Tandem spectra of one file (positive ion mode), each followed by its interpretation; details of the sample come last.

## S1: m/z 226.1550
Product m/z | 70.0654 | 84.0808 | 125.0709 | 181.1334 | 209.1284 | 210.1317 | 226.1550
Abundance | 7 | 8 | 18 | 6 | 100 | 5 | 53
Ion C11H20N3O2+, likely [M+H]+ of C11H19N3O2; structure open. Likely class: Carboxylic acids and derivatives. (p = 0.81). Observed at 0.3 min.
Assigned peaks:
- 70.0654 C4H8N+
- 84.0808 C5H10N+
- 125.0709 C6H9N2O+
- 181.1334 C10H17N2O+
- 209.1284 C11H17N2O2+
- 226.1550 C11H20N3O2+ (precursor)
Chance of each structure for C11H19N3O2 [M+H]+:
- NCCCCC1NC(=O)C2CCCN2C1=O, p=0.30
- something else, p=0.70

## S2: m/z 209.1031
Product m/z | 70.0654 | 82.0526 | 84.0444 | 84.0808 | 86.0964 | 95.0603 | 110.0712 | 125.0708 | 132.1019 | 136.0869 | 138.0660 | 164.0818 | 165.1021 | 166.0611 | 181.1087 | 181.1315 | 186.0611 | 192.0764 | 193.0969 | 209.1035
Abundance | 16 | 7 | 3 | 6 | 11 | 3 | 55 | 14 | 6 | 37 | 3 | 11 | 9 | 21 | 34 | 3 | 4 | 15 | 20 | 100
Ion formula C9H13N4O2+; adduct and structure open. Likely class: Carboxylic acids and derivatives. (p = 1.00). Observed at 0.3 min.
Assigned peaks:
- 70.0654 C4H8N+
- 84.0444 C4H6NO+
- 84.0808 C5H10N+
- 95.0603 C5H7N2+
- 110.0712 C5H8N3+
- 125.0708 C6H9N2O+
- 136.0869 C7H10N3+
- 138.0660 C6H8N3O+
- 164.0818 C8H10N3O+
- 166.0611 C7H8N3O2+
- 181.1087 C8H13N4O+
- 192.0764 C9H10N3O2+
- 209.1035 C9H13N4O2+ (precursor)

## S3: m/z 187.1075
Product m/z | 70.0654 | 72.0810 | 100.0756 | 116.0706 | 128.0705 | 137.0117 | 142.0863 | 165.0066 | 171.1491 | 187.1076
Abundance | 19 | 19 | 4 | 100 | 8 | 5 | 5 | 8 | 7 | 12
Ion C8H15N2O3+, likely [M+H]+ of C8H14N2O3; structure open. Likely class: Carboxylic acids and derivatives. (p = 0.95). Observed at 0.3 min.
Assigned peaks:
- 70.0654 C4H8N+
- 72.0810 C4H10N+
- 100.0756 C5H10NO+
- 116.0706 C5H10NO2+
- 128.0705 C6H10NO2+
- 142.0863 C7H12NO2+
- 187.1076 C8H15N2O3+ (precursor)
Chance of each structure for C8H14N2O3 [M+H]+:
- Alanyl-proline, CC(N)C(=O)N1CCCC1C(=O)O, p=0.47
- 1-[2-(methylamino)acetyl]pyrrolidine-2-carboxylic acid, CNCC(=O)N1CCCC1C(=O)O, p=0.04
- something else, p=0.49

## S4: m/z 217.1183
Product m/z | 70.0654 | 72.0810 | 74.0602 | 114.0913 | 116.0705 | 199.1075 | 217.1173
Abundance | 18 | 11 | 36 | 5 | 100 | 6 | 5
[M+H]+ of H-thr-pro-oh (C9H16N2O4); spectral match. CC(O)C(N)C(=O)N1CCCC1C(=O)O A positional isomer or stereoisomer could give the same spectrum. Class: Organic acids and derivatives > Carboxylic acids and derivatives. Observed at 0.4 min.
Assigned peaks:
- 70.0654 C4H8N+ pyrrolinium (proline/pyrrolidine immonium)
- 72.0810 C4H10N+
- 74.0602 C3H8NO+
- 114.0913 C6H12NO+
- 116.0705 C5H10NO2+ (piece *N1CCCC1C(=O)O)
- 199.1075 C9H15N2O3+
- 217.1173 C9H17N2O4+ (precursor)

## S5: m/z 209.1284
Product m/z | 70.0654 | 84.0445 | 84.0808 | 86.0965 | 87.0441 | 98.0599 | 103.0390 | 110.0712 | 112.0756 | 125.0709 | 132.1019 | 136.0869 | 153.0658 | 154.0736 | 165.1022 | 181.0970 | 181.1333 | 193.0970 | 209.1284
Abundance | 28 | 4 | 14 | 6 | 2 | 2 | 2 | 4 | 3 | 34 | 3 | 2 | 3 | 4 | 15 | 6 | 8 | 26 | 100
Ion formula C11H17N2O2+; adduct and structure open. Likely class: Carboxylic acids and derivatives. (p = 0.99). Observed at 0.4 min.
Assigned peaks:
- 70.0654 C4H8N+
- 84.0445 C4H6NO+
- 84.0808 C5H10N+
- 86.0965 C5H12N+
- 87.0441 C4H7O2+
- 98.0599 C5H8NO+
- 112.0756 C6H10NO+
- 125.0709 C6H9N2O+
- 132.1019 C6H14NO2+
- 153.0658 C7H9N2O2+
- 154.0736 C7H10N2O2+•
- 165.1022 C9H13N2O+
- 181.0970 C9H13N2O2+
- 181.1333 C10H17N2O+
- 193.0970 C10H13N2O2+
- 209.1284 C11H17N2O2+ (precursor)

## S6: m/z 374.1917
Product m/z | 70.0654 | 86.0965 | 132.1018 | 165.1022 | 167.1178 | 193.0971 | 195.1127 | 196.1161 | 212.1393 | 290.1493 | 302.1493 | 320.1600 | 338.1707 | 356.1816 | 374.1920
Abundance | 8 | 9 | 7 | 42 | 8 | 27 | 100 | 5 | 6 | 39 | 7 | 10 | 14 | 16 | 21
Ion formula probably C16H28N3O7+. (p = 0.82). Observed at 0.4 min.
Assigned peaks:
- 70.0654 C4H8N+
- 86.0965 C5H12N+
- 132.1018 C6H14NO2+
- 165.1022 C9H13N2O+
- 167.1178 C9H15N2O+
- 193.0971 C10H13N2O2+
- 195.1127 C10H15N2O2+
- 212.1393 C10H18N3O2+
- 290.1493 C15H20N3O3+
- 302.1493 C16H20N3O3+
- 320.1600 C16H22N3O4+
- 338.1707 C16H24N3O5+
- 356.1816 C16H26N3O6+
- 374.1920 C16H28N3O7+ (precursor)

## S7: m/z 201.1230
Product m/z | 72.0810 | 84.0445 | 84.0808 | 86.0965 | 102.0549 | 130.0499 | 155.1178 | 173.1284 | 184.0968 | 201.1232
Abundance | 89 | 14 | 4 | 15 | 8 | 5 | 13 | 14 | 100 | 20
Level 3: related to the [M+H]+ ion of Theanine, CCNC(=O)CCC(N)C(=O)O, with +C2H2 (+26.0157 Da). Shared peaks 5, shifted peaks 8. Ion C9H17N2O3+, neutral C9H16N2O3. Treat the relationship as a lead only. Observed at 0.4 min.
Assigned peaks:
- 72.0810 C4H10N+
- 84.0445 C4H6NO+
- 84.0808 C5H10N+
- 130.0499 C5H8NO3+
- 155.1178 C8H15N2O+
- 184.0968 C9H14NO3+
- 201.1232 C9H17N2O3+ (precursor)

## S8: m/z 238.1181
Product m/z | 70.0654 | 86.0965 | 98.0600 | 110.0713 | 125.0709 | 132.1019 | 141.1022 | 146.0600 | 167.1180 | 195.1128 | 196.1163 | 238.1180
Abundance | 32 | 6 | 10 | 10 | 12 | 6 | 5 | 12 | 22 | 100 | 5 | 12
Ion formula C11H16N3O3+; adduct and structure open. (p = 0.91). Observed at 0.4 min.
Assigned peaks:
- 70.0654 C4H8N+
- 86.0965 C5H12N+
- 98.0600 C5H8NO+
- 110.0713 C5H8N3+
- 125.0709 C6H9N2O+
- 141.1022 C7H13N2O+
- 146.0600 C9H8NO+
- 167.1180 C9H15N2O+
- 195.1128 C10H15N2O2+
- 238.1180 C11H16N3O3+ (precursor)

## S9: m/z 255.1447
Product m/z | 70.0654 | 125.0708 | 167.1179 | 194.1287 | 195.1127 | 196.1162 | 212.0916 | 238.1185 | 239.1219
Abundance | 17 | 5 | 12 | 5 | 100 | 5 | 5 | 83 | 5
Ion C11H19N4O3+, likely [M+H]+ of C11H18N4O3; structure open. (p = 0.81). Observed at 0.4 min.
Assigned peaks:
- 70.0654 C4H8N+
- 125.0708 C6H9N2O+
- 167.1179 C9H15N2O+
- 194.1287 C10H16N3O+
- 195.1127 C10H15N2O2+
- 238.1185 C11H16N3O3+
Chance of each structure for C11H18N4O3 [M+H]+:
- NC(=O)NCCCC1NC(=O)C2CCCN2C1=O (in silico), p=0.20
- something else, p=0.80

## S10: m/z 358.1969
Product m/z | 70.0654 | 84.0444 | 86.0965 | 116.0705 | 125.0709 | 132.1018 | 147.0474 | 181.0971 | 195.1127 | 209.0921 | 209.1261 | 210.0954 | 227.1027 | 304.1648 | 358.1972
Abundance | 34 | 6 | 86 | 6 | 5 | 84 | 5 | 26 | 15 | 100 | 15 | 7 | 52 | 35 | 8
Ion C16H28N3O6+, likely [M+H]+ of C16H27N3O6; structure open. Likely class: Carboxylic acids and derivatives. (p = 0.94). Observed at 0.4 min.
Assigned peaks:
- 70.0654 C4H8N+
- 84.0444 C4H6NO+
- 86.0965 C5H12N+
- 116.0705 C5H10NO2+
- 125.0709 C6H9N2O+
- 132.1018 C6H14NO2+
- 181.0971 C9H13N2O2+
- 195.1127 C10H15N2O2+
- 209.0921 C10H13N2O3+
- 227.1027 C10H15N2O4+
- 304.1648 C16H22N3O3+
- 358.1972 C16H28N3O6+ (precursor)

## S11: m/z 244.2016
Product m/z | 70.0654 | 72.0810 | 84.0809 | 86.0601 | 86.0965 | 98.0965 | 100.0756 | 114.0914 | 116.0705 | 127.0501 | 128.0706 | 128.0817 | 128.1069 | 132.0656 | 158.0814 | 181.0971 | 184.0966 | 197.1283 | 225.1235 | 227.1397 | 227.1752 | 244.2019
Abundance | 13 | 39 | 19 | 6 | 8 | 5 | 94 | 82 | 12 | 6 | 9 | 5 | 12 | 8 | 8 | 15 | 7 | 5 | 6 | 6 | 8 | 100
Ion formula C12H26N3O2+; adduct and structure open. Likely class: Carboxylic acids and derivatives. (p = 1.00). Observed at 0.4 min.
Assigned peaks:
- 70.0654 C4H8N+
- 72.0810 C4H10N+
- 84.0809 C5H10N+
- 86.0601 C4H8NO+
- 86.0965 C5H12N+
- 98.0965 C6H12N+
- 100.0756 C5H10NO+
- 114.0914 C6H12NO+
- 116.0705 C5H10NO2+
- 127.0501 C5H7N2O2+
- 128.0706 C6H10NO2+
- 128.0817 C5H10N3O+
- 128.1069 C7H14NO+
- 227.1752 C12H23N2O2+
- 244.2019 C12H26N3O2+ (precursor)

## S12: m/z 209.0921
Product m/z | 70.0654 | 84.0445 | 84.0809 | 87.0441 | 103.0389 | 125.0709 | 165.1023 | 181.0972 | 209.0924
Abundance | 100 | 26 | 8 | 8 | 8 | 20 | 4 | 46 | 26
Ion formula C10H13N2O3+; adduct and structure open. Likely class: Carboxylic acids and derivatives. (p = 1.00). Observed at 0.4 min.
Assigned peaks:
- 70.0654 C4H8N+
- 84.0445 C4H6NO+
- 84.0809 C5H10N+
- 87.0441 C4H7O2+
- 103.0389 C4H7O3+
- 125.0709 C6H9N2O+
- 165.1023 C9H13N2O+
- 181.0972 C9H13N2O2+
- 209.0924 C10H13N2O3+ (precursor)
Chance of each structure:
- 1,7-diazatricyclo[7.3.0.03,7]dodecane-2,6,8-trione, O=C1C2CCC(=O)N2C(=O)C2CCCN12 as [M+H]+, p=0.21
- Cyclo(Pro-Glu), O=C(O)CCC1NC(=O)C2CCCN2C1=O as [M+H-H2O]+, p=0.10
- PyroGlu-Pro, O=C1CCC(C(=O)N2CCCC2C(=O)O)N1 as [M+H-H2O]+, p=0.06
- something else, p=0.63

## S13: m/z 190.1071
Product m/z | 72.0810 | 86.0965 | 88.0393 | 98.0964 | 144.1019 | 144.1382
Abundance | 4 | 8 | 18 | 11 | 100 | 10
Ion formula C8H16NO4+; adduct and structure open. Likely class: Carboxylic acids and derivatives. (p = 1.00). Observed at 0.4 min.
Assigned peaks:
- 72.0810 C4H10N+
- 86.0965 C5H12N+
- 88.0393 C3H6NO2+
- 98.0964 C6H12N+
- 144.1019 C7H14NO2+

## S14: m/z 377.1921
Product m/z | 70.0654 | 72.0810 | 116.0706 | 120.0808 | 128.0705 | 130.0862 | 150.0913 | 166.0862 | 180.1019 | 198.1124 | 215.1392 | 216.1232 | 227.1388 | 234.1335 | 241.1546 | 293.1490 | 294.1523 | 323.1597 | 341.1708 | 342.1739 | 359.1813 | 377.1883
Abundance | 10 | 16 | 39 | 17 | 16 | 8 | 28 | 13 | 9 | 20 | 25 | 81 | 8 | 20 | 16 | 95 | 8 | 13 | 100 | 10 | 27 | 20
Ion C16H29N2O8+, likely [M+H]+ of C16H28N2O8; structure open. Likely class: Carboxylic acids and derivatives. (p = 0.88). Observed at 0.5 min.
Assigned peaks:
- 70.0654 C4H8N+
- 72.0810 C4H10N+
- 116.0706 C5H10NO2+
- 120.0808 C8H10N+
- 128.0705 C6H10NO2+
- 130.0862 C6H12NO2+
- 150.0913 C9H12NO+
- 166.0862 C9H12NO2+
- 180.1019 C10H14NO2+
- 198.1124 C10H16NO3+
- 215.1392 C10H19N2O3+
- 216.1232 C10H18NO4+
- 227.1388 C11H19N2O3+
- 234.1335 C10H20NO5+
- 241.1546 C12H21N2O3+
- 293.1490 C15H21N2O4+
- 323.1597 C16H23N2O5+
- 341.1708 C16H25N2O6+
- 359.1813 C16H27N2O7+
- 377.1883 C16H29N2O8+ (precursor)
Chance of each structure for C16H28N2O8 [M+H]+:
- CC(C)C(NCC(=O)C(O)C(O)C(O)CO)C(=O)N1CCCC1C(=O)O (in silico), p=0.09
- CC(C)C(NCC1(O)OC(CO)C(O)C1O)C(=O)N1CCCC1C(=O)O (in silico), p=0.05
- something else, p=0.86

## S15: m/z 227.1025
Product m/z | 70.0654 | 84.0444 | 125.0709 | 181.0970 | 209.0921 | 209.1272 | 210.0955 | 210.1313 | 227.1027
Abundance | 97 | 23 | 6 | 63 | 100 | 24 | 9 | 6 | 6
Ion formula C10H15N2O4+; adduct and structure open. Likely class: Carboxylic acids and derivatives. (p = 1.00). Observed at 0.5 min.
Assigned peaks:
- 70.0654 C4H8N+
- 84.0444 C4H6NO+
- 125.0709 C6H9N2O+
- 181.0970 C9H13N2O2+
- 209.0921 C10H13N2O3+
- 227.1027 C10H15N2O4+ (precursor)

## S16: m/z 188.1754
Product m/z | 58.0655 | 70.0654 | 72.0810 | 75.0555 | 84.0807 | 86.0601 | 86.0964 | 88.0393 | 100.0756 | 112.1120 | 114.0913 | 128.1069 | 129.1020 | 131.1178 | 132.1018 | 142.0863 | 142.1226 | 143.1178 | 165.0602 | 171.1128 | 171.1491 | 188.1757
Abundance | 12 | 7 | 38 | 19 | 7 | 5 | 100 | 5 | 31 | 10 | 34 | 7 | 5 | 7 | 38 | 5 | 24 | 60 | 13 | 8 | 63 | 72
Ion C9H22N3O+, likely [M+H]+ of C9H21N3O; structure open. (p = 0.74). Observed at 0.5 min.
Assigned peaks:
- 58.0655 C3H8N+
- 70.0654 C4H8N+
- 72.0810 C4H10N+
- 75.0555 C2H7N2O+
- 84.0807 C5H10N+
- 86.0601 C4H8NO+
- 86.0964 C5H12N+
- 100.0756 C5H10NO+
- 112.1120 C7H14N+
- 114.0913 C6H12NO+
- 128.1069 C7H14NO+
- 129.1020 C6H13N2O+
- 131.1178 C6H15N2O+
- 142.1226 C8H16NO+
- 143.1178 C7H15N2O+
- 171.1491 C9H19N2O+
- 188.1757 C9H22N3O+ (precursor)
Chance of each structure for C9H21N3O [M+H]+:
- N1-Acetylspermidine, CC(=O)NCCCNCCCCN, p=0.07
- N8-Acetylspermidine, CC(=O)NCCCCNCCCN, p=0.04
- something else, p=0.89

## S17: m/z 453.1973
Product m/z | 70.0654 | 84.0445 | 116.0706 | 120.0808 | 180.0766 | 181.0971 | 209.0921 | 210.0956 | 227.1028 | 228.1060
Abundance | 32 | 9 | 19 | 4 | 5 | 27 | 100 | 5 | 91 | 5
Ion formula C20H29N4O8+; adduct and structure open. (p = 0.93). Observed at 0.5 min.
Assigned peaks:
- 70.0654 C4H8N+
- 84.0445 C4H6NO+
- 116.0706 C5H10NO2+
- 120.0808 C8H10N+
- 180.0766 C8H10N3O2+
- 181.0971 C9H13N2O2+
- 209.0921 C10H13N2O3+
- 227.1028 C10H15N2O4+

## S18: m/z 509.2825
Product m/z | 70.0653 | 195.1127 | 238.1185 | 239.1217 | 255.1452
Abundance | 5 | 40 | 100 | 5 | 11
Ion formula C22H37N8O6+; adduct and structure open. (p = 0.91). Observed at 0.5 min.
Assigned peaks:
- 70.0653 C4H8N+
- 195.1127 C10H15N2O2+
- 238.1185 C11H16N3O3+
- 255.1452 C11H19N4O3+
Chance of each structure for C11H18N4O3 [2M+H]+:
- NC(=O)NCCCC1NC(=O)C2CCCN2C1=O (in silico), p=0.22
- something else, p=0.78

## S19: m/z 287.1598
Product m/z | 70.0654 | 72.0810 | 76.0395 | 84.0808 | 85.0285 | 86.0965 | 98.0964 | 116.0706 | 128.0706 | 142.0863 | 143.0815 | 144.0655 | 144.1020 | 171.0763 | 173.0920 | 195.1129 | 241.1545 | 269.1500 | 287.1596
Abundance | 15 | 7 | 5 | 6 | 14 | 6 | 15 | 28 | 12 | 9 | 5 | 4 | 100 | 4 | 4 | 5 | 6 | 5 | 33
Ion C13H23N2O5+, likely [M+H]+ of C13H22N2O5; structure open. Likely class: Carboxylic acids and derivatives. (p = 0.94). Observed at 0.5 min.
Assigned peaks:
- 70.0654 C4H8N+
- 72.0810 C4H10N+
- 76.0395 C2H6NO2+
- 84.0808 C5H10N+
- 85.0285 C4H5O2+
- 86.0965 C5H12N+
- 98.0964 C6H12N+
- 116.0706 C5H10NO2+
- 128.0706 C6H10NO2+
- 142.0863 C7H12NO2+
- 143.0815 C6H11N2O2+
- 144.0655 C6H10NO3+
- 144.1020 C7H14NO2+
- 171.0763 C7H11N2O3+
- 173.0920 C7H13N2O3+
- 195.1129 C10H15N2O2+
- 241.1545 C12H21N2O3+
- 269.1500 C13H21N2O4+
- 287.1596 C13H23N2O5+ (precursor)

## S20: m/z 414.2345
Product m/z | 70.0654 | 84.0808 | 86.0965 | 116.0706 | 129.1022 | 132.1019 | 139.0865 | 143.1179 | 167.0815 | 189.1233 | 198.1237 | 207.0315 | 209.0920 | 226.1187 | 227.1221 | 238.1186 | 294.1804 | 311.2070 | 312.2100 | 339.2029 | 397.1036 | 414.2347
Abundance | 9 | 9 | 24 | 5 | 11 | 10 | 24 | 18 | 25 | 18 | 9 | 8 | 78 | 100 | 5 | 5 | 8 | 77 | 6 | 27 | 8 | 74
Ion C18H32N5O6+, likely [M+H]+ of C18H31N5O6; structure open. (p = 0.94). Observed at 0.6 min.
Assigned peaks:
- 70.0654 C4H8N+
- 84.0808 C5H10N+
- 86.0965 C5H12N+
- 116.0706 C5H10NO2+
- 129.1022 C6H13N2O+
- 132.1019 C6H14NO2+
- 139.0865 C7H11N2O+
- 143.1179 C7H15N2O+
- 167.0815 C8H11N2O2+
- 189.1233 C8H17N2O3+
- 198.1237 C9H16N3O2+
- 209.0920 C10H13N2O3+
- 226.1187 C10H16N3O3+
- 238.1186 C11H16N3O3+
- 294.1804 C15H24N3O3+
- 311.2070 C15H27N4O3+
- 339.2029 C16H27N4O4+
- 414.2347 C18H32N5O6+ (precursor)

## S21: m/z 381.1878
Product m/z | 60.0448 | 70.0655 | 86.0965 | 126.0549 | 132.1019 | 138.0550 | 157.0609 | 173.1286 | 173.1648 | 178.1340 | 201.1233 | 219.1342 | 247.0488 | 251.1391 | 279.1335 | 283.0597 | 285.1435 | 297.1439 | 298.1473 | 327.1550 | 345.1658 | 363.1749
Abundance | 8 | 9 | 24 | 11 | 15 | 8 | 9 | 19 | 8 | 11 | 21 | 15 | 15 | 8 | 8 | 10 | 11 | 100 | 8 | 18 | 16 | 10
Ion C15H29N2O9+, likely [M+H]+ of C15H28N2O9; structure open. Likely class: Carboxylic acids and derivatives. (p = 0.90). Observed at 0.6 min.
Assigned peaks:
- 60.0448 C2H6NO+
- 70.0655 C4H8N+
- 86.0965 C5H12N+
- 126.0549 C6H8NO2+
- 132.1019 C6H14NO2+
- 138.0550 C7H8NO2+
- 157.0609 C6H9N2O3+
- 173.1286 C8H17N2O2+
- 173.1648 C9H21N2O+
- 201.1233 C9H17N2O3+
- 219.1342 C9H19N2O4+
- 251.1391 C13H19N2O3+
- 279.1335 C14H19N2O4+
- 285.1435 C13H21N2O5+
- 297.1439 C14H21N2O5+
- 327.1550 C15H23N2O6+
- 345.1658 C15H25N2O7+
- 363.1749 C15H27N2O8+
Chance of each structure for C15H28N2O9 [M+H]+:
- CC(C)CC(NC(=O)C(CO)NCC(=O)C(O)C(O)C(O)CO)C(=O)O (in silico), p=0.10
- something else, p=0.90

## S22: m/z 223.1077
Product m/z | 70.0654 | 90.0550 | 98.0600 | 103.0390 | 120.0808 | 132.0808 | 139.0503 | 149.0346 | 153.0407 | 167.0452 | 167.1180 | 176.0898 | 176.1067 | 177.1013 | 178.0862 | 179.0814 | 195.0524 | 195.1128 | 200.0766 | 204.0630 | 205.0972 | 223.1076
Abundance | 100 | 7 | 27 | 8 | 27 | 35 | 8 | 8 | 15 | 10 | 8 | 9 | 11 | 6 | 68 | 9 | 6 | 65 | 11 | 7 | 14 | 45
Ion formula C11H15N2O3+; adduct and structure open. (p = 0.99). Observed at 0.6 min.
Assigned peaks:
- 70.0654 C4H8N+
- 90.0550 C3H8NO2+
- 98.0600 C5H8NO+
- 103.0390 C4H7O3+
- 120.0808 C8H10N+
- 132.0808 C9H10N+
- 139.0503 C6H7N2O2+
- 149.0346 C7H5N2O2+
- 167.0452 C7H7N2O3+
- 167.1180 C9H15N2O+
- 177.1013 C10H13N2O+
- 178.0862 C10H12NO2+
- 179.0814 C9H11N2O2+
- 195.1128 C10H15N2O2+
- 205.0972 C11H13N2O2+
- 223.1076 C11H15N2O3+ (precursor)

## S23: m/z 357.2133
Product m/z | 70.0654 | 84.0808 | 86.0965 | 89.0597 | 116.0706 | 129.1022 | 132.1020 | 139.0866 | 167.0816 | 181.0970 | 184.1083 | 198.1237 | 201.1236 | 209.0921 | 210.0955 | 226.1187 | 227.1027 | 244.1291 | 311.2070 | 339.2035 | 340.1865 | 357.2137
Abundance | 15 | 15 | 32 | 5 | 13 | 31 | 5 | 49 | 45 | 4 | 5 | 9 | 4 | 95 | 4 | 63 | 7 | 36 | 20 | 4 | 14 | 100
Ion formula C16H29N4O5+; adduct and structure open. (p = 0.99). Observed at 0.6 min.
Assigned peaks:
- 70.0654 C4H8N+
- 84.0808 C5H10N+
- 86.0965 C5H12N+
- 89.0597 C4H9O2+
- 116.0706 C5H10NO2+
- 129.1022 C6H13N2O+
- 132.1020 C6H14NO2+
- 139.0866 C7H11N2O+
- 167.0816 C8H11N2O2+
- 181.0970 C9H13N2O2+
- 184.1083 C8H14N3O2+
- 198.1237 C9H16N3O2+
- 201.1236 C9H17N2O3+
- 209.0921 C10H13N2O3+
- 226.1187 C10H16N3O3+
- 227.1027 C10H15N2O4+
- 244.1291 C10H18N3O4+
- 311.2070 C15H27N4O3+
- 339.2035 C16H27N4O4+
- 340.1865 C16H26N3O5+
- 357.2137 C16H29N4O5+ (precursor)

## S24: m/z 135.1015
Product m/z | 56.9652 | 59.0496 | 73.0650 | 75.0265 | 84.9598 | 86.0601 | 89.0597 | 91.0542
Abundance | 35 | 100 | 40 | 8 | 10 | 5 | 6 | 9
Ion C6H15O3+, likely [M+H]+ of C6H14O3; structure open. Likely class: Organooxygen compounds. (p = 0.95). Observed at 0.6 min.
Assigned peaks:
- 59.0496 C3H7O+
- 73.0650 C4H9O+
- 89.0597 C4H9O2+

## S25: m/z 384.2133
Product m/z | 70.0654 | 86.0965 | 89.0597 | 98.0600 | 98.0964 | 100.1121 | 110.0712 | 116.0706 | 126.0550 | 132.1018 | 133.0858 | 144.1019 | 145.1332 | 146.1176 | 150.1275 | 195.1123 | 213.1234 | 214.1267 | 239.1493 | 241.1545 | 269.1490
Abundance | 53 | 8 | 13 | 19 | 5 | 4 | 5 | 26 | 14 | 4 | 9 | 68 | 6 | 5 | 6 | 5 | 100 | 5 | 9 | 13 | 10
Ion C18H30N3O6+, likely [M+H]+ of C18H29N3O6; structure open. (p = 0.94). Observed at 0.6 min.
Assigned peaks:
- 70.0654 C4H8N+
- 86.0965 C5H12N+
- 89.0597 C4H9O2+
- 98.0600 C5H8NO+
- 98.0964 C6H12N+
- 100.1121 C6H14N+
- 110.0712 C5H8N3+
- 116.0706 C5H10NO2+
- 126.0550 C6H8NO2+
- 132.1018 C6H14NO2+
- 144.1019 C7H14NO2+
- 145.1332 C7H17N2O+
- 146.1176 C7H16NO2+
- 150.1275 C10H16N+
- 195.1123 C10H15N2O2+
- 213.1234 C10H17N2O3+
- 239.1493 C10H23O6+
- 241.1545 C12H21N2O3+
- 269.1490 C13H21N2O4+
Chance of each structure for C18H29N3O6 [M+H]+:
- CC(O)C(=O)NC(C(=O)N1CCCC1C(=O)N1CCCC1C(=O)O)C(C)C (in silico), p=0.10
- something else, p=0.90

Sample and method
Sample origin: Homo sapiens
Mass spectrometer: Q Exactive
Study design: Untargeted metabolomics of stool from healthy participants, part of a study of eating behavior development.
Material: stool
Method: C18 RP-UHPLC, Q Exactive, positive mode
Clinical group: healthy
Extract: ethanol-water (9:1)
Data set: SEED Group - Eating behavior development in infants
